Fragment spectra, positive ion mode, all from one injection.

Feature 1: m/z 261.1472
strong (>30%): 86.097 [C5H12N+ (C6H9NO5 lost)] 130.050 [C5H8NO3+ (C6H13NO2 lost)] 132.102 [C6H14NO2+ (C5H7NO3 lost)] 198.113 [C10H16NO3+ (CH5NO2 lost)]
medium (5-30%): 84.044 [C4H6NO+ (C7H15NO4 lost)] 105.070 [C8H9+ (C3H12N2O5 lost)] 133.104 170.118 [C9H16NO2+ (C2H5NO3 lost)] 199.116 244.119 [C11H18NO5+ (NH3 lost)]
Call: C11H21N2O5+; most likely C11H20N2O5 as [M+H]+. No structure assigned. Likely class: Carboxylic acids and derivatives. Confidence 0.97. RT 5.8 min.
Chance of each structure for C11H20N2O5 [M+H]+: gamma-Glutamylleucine, CC(C)CC(NC(=O)CCC(N)C(=O)O)C(=O)O (0.30); gamma-Glu-Ile, CCC(C)C(NC(=O)CCC(N)C(=O)O)C(=O)O (0.14); none of these (0.56)

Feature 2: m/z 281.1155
strong (>30%): 106.065 [C7H8N+ (C6H9NO5 lost)] 152.071 [C8H10NO2+ (C5H7NO3 lost)]
medium (5-30%): 107.068 130.050 [C5H8NO3+ (C8H9NO2 lost)] 218.081 [C12H12NO3+ (CH5NO2 lost)] 264.087 [C13H14NO5+ (NH3 lost)]
weak (<5%): 84.044 153.074 190.086 [C11H12NO2+ (C2H5NO3 lost)] 219.084
Call: C13H17N2O5+; most likely C13H16N2O5 as [M+H]+. No structure assigned. Likely class: Carboxylic acids and derivatives. Confidence 1.00. RT 6.1 min.
Chance of each structure for C13H16N2O5 [M+H]+: 2-amino-5-[4-(carboxymethyl)anilino]-5-oxopentanoic acid, NC(CCC(=O)Nc1ccc(CC(=O)O)cc1)C(=O)O (0.20); NC(CCC(=O)NC(C(=O)O)c1ccccc1)C(=O)O (in silico) (0.12); none of these (0.68)

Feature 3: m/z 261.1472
strong (>30%): 130.050 [C5H8NO3+ (C6H13NO2 lost)] 132.102 [C6H14NO2+ (C5H7NO3 lost)] 198.113 [C10H16NO3+ (CH5NO2 lost)] 244.118 [C11H18NO5+ (NH3 lost)]
medium (5-30%): 84.044 [C4H6NO+ (C7H15NO4 lost)] 86.096 [C5H12N+ (C6H9NO5 lost)] 133.105 142.050 [C6H8NO3+ (C5H13NO2 lost)] 170.117 [C9H16NO2+ (C2H5NO3 lost)] 199.116
Call: C11H21N2O5+; most likely C11H20N2O5 as [M+H]+. No structure assigned. Likely class: Carboxylic acids and derivatives. Confidence 0.97. RT 6.5 min.
Chance of each structure for C11H20N2O5 [M+H]+: gamma-Glutamylleucine, CC(C)CC(NC(=O)CCC(N)C(=O)O)C(=O)O (0.30); gamma-Glu-Ile, CCC(C)C(NC(=O)CCC(N)C(=O)O)C(=O)O (0.14); none of these (0.56)

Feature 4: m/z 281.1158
strong (>30%): 106.065 [C7H8N+ (C6H9NO5 lost)] 152.071 [C8H10NO2+ (C5H7NO3 lost)]
medium (5-30%): 107.068 130.050 [C5H8NO3+ (C8H9NO2 lost)] 218.081 [C12H12NO3+ (CH5NO2 lost)] 264.086 [C13H14NO5+ (NH3 lost)]
weak (<5%): 84.044 [C4H6NO+ (C9H11NO4 lost)] 153.074 190.086 [C11H12NO2+ (C2H5NO3 lost)] 219.084
Call: C13H17N2O5+; most likely C13H16N2O5 as [M+H]+. No structure assigned. Likely class: Carboxylic acids and derivatives. Confidence 1.00. RT 6.7 min.
Chance of each structure for C13H16N2O5 [M+H]+: 2-amino-5-[4-(carboxymethyl)anilino]-5-oxopentanoic acid, NC(CCC(=O)Nc1ccc(CC(=O)O)cc1)C(=O)O (0.20); NC(CCC(=O)NC(C(=O)O)c1ccccc1)C(=O)O (in silico) (0.12); none of these (0.68)

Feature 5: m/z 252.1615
strong (>30%): 105.070 [C8H9+ (C6H13NO3 lost)] 192.139 [C12H18NO+ (C2H4O2 lost)]
medium (5-30%): 103.054 [C8H7+ (C6H15NO3 lost)] 106.073 137.046 [C7H7NO2+•] 174.128 [C12H16N+ (C2H6O3 lost)] 192.101 [C11H14NO2+ (C3H8O lost)] 193.140 234.146 252.159 [C14H22NO3+ (precursor)]
Call: C14H22NO3+; most likely C14H21NO3 as [M+H]+. No structure assigned. Confidence 0.99. RT 6.8 min.

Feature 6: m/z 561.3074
strong (>30%): 501.271 [C26H37N4O6+ (CH4N2O lost)] 543.293 [C27H39N6O6+ (H2O lost)] 561.303 [C27H41N6O7+ (precursor)]
medium (5-30%): 140.107 [C8H14NO+] 266.186 [C14H24N3O2+] 502.274 544.296
weak (<5%): 267.189 541.279 545.298
Call: C27H41N6O7+; most likely C27H40N6O7 as [M+H]+. No structure assigned. Likely class: Carboxylic acids and derivatives. Confidence 0.97. RT 7.1 min.

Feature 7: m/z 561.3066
strong (>30%): 501.271 [C26H37N4O6+ (CH4N2O lost)] 543.293 [C27H39N6O6+ (H2O lost)] 561.303 [C27H41N6O7+ (precursor)]
medium (5-30%): 140.107 [C8H14NO+] 266.186 [C14H24N3O2+] 502.274 544.296
weak (<5%): 267.189 545.299
Call: C27H41N6O7+; most likely C27H40N6O7 as [M+H]+. No structure assigned. Likely class: Carboxylic acids and derivatives. Confidence 0.97. RT 7.6 min.

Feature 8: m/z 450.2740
strong (>30%): 99.092 [C5H11N2+] 432.260 [C22H34N5O4+ (H2O lost)] 450.271 [C22H36N5O5+ (precursor)]
medium (5-30%): 141.113 [C6H13N4+] 142.097 [C6H12N3O+] 264.159 [C15H22NO3+ (C7H14N4O2 lost)] 390.239 [C21H32N3O4+ (CH4N2O lost)] 433.263
weak (<5%): 265.163 292.153 [C16H22NO4+ (C6H14N4O lost)]
Call: C22H36N5O5+; most likely C22H35N5O5 as [M+H]+. No structure assigned. Confidence 0.98. RT 8.0 min.
Chance of each structure for C22H35N5O5 [M+H]+: Nostosin A, CCC(C)C(NC(=O)C(O)CCc1ccc(O)cc1)C(=O)NC(C=O)CCCNC(=N)N (0.15); CCC(C)C(NC(=O)C(O)CCc1ccc(O)cc1)C(=O)NC1CCCN(C(=N)N)C1O (0.12); none of these (0.73)

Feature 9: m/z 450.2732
strong (>30%): 99.091 [C5H11N2+] 264.159 [C15H22NO3+ (C7H14N4O2 lost)] 432.260 [C22H34N5O4+ (H2O lost)] 450.270 [C22H36N5O5+ (precursor)]
medium (5-30%): 100.075 [C5H10NO+] 141.113 [C6H13N4+] 142.097 [C6H12N3O+] 144.113 [C6H14N3O+] 390.239 [C21H32N3O4+ (CH4N2O lost)] 433.263
Call: C22H36N5O5+; most likely C22H35N5O5 as [M+H]+. No structure assigned. Confidence 0.98. RT 8.4 min.
Chance of each structure for C22H35N5O5 [M+H]+: Nostosin A, CCC(C)C(NC(=O)C(O)CCc1ccc(O)cc1)C(=O)NC(C=O)CCCNC(=N)N (0.15); CCC(C)C(NC(=O)C(O)CCc1ccc(O)cc1)C(=O)NC1CCCN(C(=N)N)C1O (0.12); none of these (0.73)

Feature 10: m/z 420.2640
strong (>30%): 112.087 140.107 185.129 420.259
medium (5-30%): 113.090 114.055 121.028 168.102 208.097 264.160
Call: Unassigned. RT 8.6 min.

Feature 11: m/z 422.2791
strong (>30%): 422.276 [C21H36N5O4+ (precursor)]
medium (5-30%): 114.102 [C5H12N3+] 185.129 [C9H17N2O2+] 264.159 [C15H22NO3+ (C6H14N4O lost)]
weak (<5%): 86.096 [C5H12N+] 140.107 [C8H14NO+] 186.132 227.186 [C11H23N4O+ (C10H13NO3 lost)] 265.163 292.154 [C16H22NO4+ (C5H14N4 lost)]
Call: C21H36N5O4+; most likely C21H35N5O4 as [M+H]+. No structure assigned. Confidence 0.95. RT 9.0 min.

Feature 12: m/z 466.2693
strong (>30%): 175.119 [C6H15N4O2+] 466.266 [C22H36N5O6+ (precursor)]
medium (5-30%): 158.092 [C6H12N3O2+] 264.159 [C15H22NO3+] 292.154 [C16H22NO4+ (C6H14N4O2 lost)]
weak (<5%): 112.087 [C5H10N3+] 116.070 [C5H10NO2+] 185.128 [C9H17N2O2+] 265.162 448.255 [C22H34N5O5+ (H2O lost)]
Call: C22H36N5O6+; most likely C22H35N5O6 as [M+H]+. No structure assigned. Likely class: Polypeptides. Confidence 0.99. RT 9.3 min.
Chance of each structure for C22H35N5O6 [M+H]+: CCC(C)C(NC(=O)C(O)CCc1ccc(O)cc1)C(=O)NC(CCCN=C(N)N)C(=O)O (in silico) (0.07); CC(C)CC(NC(=O)C(O)CCc1ccc(O)cc1)C(=O)NC(CCCN=C(N)N)C(=O)O (in silico) (0.03); none of these (0.90)

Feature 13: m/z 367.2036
strong (>30%): 367.201 [C22H27N2O3+ (precursor)]
medium (5-30%): 105.070 [C8H9+]
weak (<5%): 103.055 [C8H7+] 106.073 152.056 215.118 [C13H15N2O+ (C9H12O2 lost)] 245.127 [C14H17N2O2+ (C8H10O lost)] 319.180 [C21H23N2O+ (CH4O2 lost)] 349.190 [C22H25N2O2+ (H2O lost)]
Call: C22H27N2O3+; most likely C22H26N2O3 as [M+H]+. No structure assigned. Confidence 0.91. RT 9.8 min.

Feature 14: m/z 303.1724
strong (>30%): 105.069 [C8H9+ (C9H14N2O3 lost)] 303.170 [C17H23N2O3+ (precursor)]
medium (5-30%): 271.145 [C16H19N2O2+ (CH4O lost)]
weak (<5%): 106.073 167.082 [C8H11N2O2+ (C9H12O lost)]
Call: C17H23N2O3+; most likely C17H22N2O3 as [M+H]+. No structure assigned. Confidence 0.93. RT 9.9 min.

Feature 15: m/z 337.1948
strong (>30%): 337.190 [C21H25N2O2+ (precursor)]
medium (5-30%): 105.069 [C8H9+] 215.118 [C13H15N2O+ (C8H10O lost)]
weak (<5%): 106.073 137.045 216.120 319.179 [C21H23N2O+ (H2O lost)]
Call: Composition C21H25N2O2+; not identified further. Confidence 0.98. RT 10.2 min.

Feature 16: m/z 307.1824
strong (>30%): 307.180 [C20H23N2O+ (precursor)]
medium (5-30%): 105.070 [C8H9+] 185.108 [C12H13N2+ (C8H10O lost)]
weak (<5%): 103.054 106.073 134.096 [C9H12N+ (C11H11NO lost)] 186.111 203.117 [C12H15N2O+ (C8H8 lost)]
Call: Best ion formula, uncertain: C20H23N2O+. Confidence 0.55. RT 10.7 min.

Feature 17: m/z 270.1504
strong (>30%): 105.069 [C8H9+ (C9H11NO2 lost)] 134.096 [C9H12N+ (C8H8O2 lost)]
medium (5-30%): 135.099 270.148 [C17H20NO2+ (precursor)]
weak (<5%): 103.054 106.073
Call: C17H20NO2+; most likely C17H19NO2 as [M+H]+. No structure assigned. Confidence 0.99. RT 10.9 min.
Chance of each structure for C17H19NO2 [M+H]+: 4-[2-(3-phenylprop-2-enylamino)ethyl]benzene-1,2-diol, Oc1ccc(CCNCC=Cc2ccccc2)cc1O (0.26); 3-phenyl-2-(2-phenylethylamino)propanoic acid, O=C(O)C(Cc1ccccc1)NCCc1ccccc1 (0.08); 2-phenyl-3-(2-phenylethylamino)propanoic acid, O=C(O)C(CNCCc1ccccc1)c1ccccc1 (0.07); none of these (0.59)

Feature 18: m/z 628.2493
strong (>30%): 126.054 [C6H8NO2+] 129.054 [C6H9O3+] 138.055 [C7H8NO2+] 144.065 [C6H10NO3+] 186.076 [C8H12NO4+] 204.086 [C8H14NO5+]
medium (5-30%): 111.044 [C6H7O2+] 147.066 [C6H11O4+] 168.065 [C8H10NO3+] 205.089
Call: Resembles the [M+H-H2O]+ spectrum of Glycan Le-b Tetra (CC(=O)NC1C(O)OC(CO)C(OC2OC(C)C(O)C(O)C2O)C1OC1OC(CO)C(O)C(O)C1OC1OC(C)C(O)C(O)C1O, m/z 658.2553); the precursor differs by -CH2O. That gives C25H42NO17+. The formula is firmer than the structure. RT 11.0 min.

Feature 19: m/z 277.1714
strong (>30%): 105.069 [C8H9+ (C11H12N2 lost)] 277.169 [C19H21N2+ (precursor)]
medium (5-30%): 120.080 [C8H10N+ (C11H11N lost)] 133.061 173.108 [C11H13N2+ (C8H8 lost)]
weak (<5%): 103.054 [C8H7+ (C11H14N2 lost)] 106.073
Call: Composition C19H21N2+; not identified further. Confidence 0.99. RT 11.2 min.

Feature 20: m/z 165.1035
strong (>30%): 105.069 [C8H9+ (CH4N2O lost)]
medium (5-30%): 103.054 [C8H7+ (CH6N2O lost)] 106.073
Call: C9H13N2O+; most likely C9H12N2O as [M+H]+. No structure assigned. Confidence 0.97. RT 11.4 min.
Chance of each structure for C9H12N2O [M+H]+: O=CNNCCc1ccccc1 (in silico) (0.13); Phenethylurea, NC(=O)NCCc1ccccc1 (0.09); N-amino-N-(2-phenylethyl)formamide, NN(C=O)CCc1ccccc1 (0.05); N-methyl-N-(2-phenylethyl)nitrous amide, CN(CCc1ccccc1)N=O (0.03); none of these (0.70)

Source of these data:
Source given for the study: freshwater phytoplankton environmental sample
Instrument: impact
Preparation in this study: Freeze-dried plankton biomass (~20 mg) ground and extracted 3x with 75% MeOH, evaporated, dissolved in DMSO (4 mg/mL). UHPLC C18 Kinetex column, water/acetonitrile with 0.1% formic acid, Bruker Impact HD ESI-QTOF MS/MS.
Material: plankton net biomass from pond surface water
Extract: 75% methanol in water
Setting: eutrophic fishpond
Method: C18 reversed-phase, ESI positive, Bruker Impact HD QTOF
Project: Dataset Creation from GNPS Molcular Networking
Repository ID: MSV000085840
